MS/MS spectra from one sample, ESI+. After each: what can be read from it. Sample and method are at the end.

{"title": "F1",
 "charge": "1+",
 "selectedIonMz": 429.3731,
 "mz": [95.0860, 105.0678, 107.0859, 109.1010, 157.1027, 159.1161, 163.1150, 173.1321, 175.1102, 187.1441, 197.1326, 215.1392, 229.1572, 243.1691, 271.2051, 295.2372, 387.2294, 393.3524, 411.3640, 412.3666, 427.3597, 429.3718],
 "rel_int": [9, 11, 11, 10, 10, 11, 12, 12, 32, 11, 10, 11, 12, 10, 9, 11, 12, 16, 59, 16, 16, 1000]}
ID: Assigned ions: 411.3640 C29H47O+, 393.3524 C29H45+, 229.1572 C16H21O+, 175.1102 C12H15O+. Composition C29H49O2+; not identified further. Estimated probability 0.99. Elutes at 8.9 min.

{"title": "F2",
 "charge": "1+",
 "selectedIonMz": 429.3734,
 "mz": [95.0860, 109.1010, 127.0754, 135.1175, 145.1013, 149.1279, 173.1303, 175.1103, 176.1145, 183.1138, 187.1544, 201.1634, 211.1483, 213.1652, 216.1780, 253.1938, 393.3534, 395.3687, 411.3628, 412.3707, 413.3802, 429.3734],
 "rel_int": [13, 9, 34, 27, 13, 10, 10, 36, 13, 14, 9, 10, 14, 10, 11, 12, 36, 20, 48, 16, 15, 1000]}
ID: Peaks explained: 411.3628 C29H47O+, 175.1103 C12H15O+. Composition C29H49O2+; not identified further. Likely class: Steroids and steroid derivatives. Estimated probability 0.96. Elutes at 9.1 min.

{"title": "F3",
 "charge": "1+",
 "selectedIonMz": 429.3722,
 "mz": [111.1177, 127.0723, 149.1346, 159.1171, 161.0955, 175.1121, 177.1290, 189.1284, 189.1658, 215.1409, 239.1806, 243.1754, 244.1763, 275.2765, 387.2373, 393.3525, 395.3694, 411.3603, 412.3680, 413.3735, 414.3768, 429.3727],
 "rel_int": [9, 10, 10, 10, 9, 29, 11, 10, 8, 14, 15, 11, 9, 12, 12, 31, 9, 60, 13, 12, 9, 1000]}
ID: Composition C29H49O2+; not identified further. Estimated probability 0.98. Elutes at 9.1 min.

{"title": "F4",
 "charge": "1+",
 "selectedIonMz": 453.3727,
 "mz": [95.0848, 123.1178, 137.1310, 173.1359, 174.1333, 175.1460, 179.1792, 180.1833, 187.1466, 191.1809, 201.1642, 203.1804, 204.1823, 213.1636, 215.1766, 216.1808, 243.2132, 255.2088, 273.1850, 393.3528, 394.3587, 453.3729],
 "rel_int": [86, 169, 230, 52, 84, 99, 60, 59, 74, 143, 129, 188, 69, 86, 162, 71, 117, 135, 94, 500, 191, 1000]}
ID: Fragments: 393.3528 C29H45+, 203.1804 C15H23+. Composition C31H49O2+; not identified further. Estimated probability 0.99. Elutes at 9.4 min.
Possible structures (probability): COC(=O)C12CCC(C)(C)CC1C1=CCC3C4(C)CC=CC(C)(C)C4CCC3(C)C1(C)CC2 as [M+H]+ 0.08; COC(=O)C12CCC(C)(C)CC1C1=CCC3C4(C)CCC(O)C(C)(C)C4CCC3(C)C1(C)CC2 as [M+H-H2O]+ 0.08; other 0.84

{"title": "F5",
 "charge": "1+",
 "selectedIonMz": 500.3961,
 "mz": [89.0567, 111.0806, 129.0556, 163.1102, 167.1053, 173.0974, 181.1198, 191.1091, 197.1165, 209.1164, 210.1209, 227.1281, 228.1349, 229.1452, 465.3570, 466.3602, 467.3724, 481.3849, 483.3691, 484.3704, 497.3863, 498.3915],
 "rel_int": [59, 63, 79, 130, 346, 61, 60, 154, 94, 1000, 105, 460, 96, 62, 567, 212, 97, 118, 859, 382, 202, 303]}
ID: Peaks explained: 483.3691 C28H51O6+, 465.3570 C28H49O5+, 209.1164 C12H17O3+. Likely formula C28H50O6 ([M+NH4]+, ion C28H54NO6+). Estimated probability 0.97. Elutes at 8.4 min.

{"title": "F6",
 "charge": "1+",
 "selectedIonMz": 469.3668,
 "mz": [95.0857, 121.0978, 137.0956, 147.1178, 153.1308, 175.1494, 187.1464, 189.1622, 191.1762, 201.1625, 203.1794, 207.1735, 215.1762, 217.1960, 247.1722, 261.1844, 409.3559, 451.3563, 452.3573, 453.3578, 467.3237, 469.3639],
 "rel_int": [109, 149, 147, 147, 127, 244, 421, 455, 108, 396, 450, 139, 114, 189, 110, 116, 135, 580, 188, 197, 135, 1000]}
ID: Assigned ions: 451.3563 C31H47O2+, 203.1794 C15H23+, 189.1622 C14H21+. Composition C31H49O3+; not identified further. Estimated probability 1.00. Elutes at 8.3 min.

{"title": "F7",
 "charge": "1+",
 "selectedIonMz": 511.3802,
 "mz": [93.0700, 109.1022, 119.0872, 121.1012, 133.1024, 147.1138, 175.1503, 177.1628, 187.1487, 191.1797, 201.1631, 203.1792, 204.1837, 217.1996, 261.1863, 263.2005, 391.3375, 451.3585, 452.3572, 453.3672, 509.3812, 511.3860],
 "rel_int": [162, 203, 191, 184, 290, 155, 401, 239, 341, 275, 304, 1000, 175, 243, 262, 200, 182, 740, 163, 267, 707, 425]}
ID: Composition C33H51O4+; not identified further. Likely class: Prenol lipids. Estimated probability 1.00. Elutes at 8.3 min.

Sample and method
Species named by the depositors: Homo sapiens
Instrument: maXis
Preparation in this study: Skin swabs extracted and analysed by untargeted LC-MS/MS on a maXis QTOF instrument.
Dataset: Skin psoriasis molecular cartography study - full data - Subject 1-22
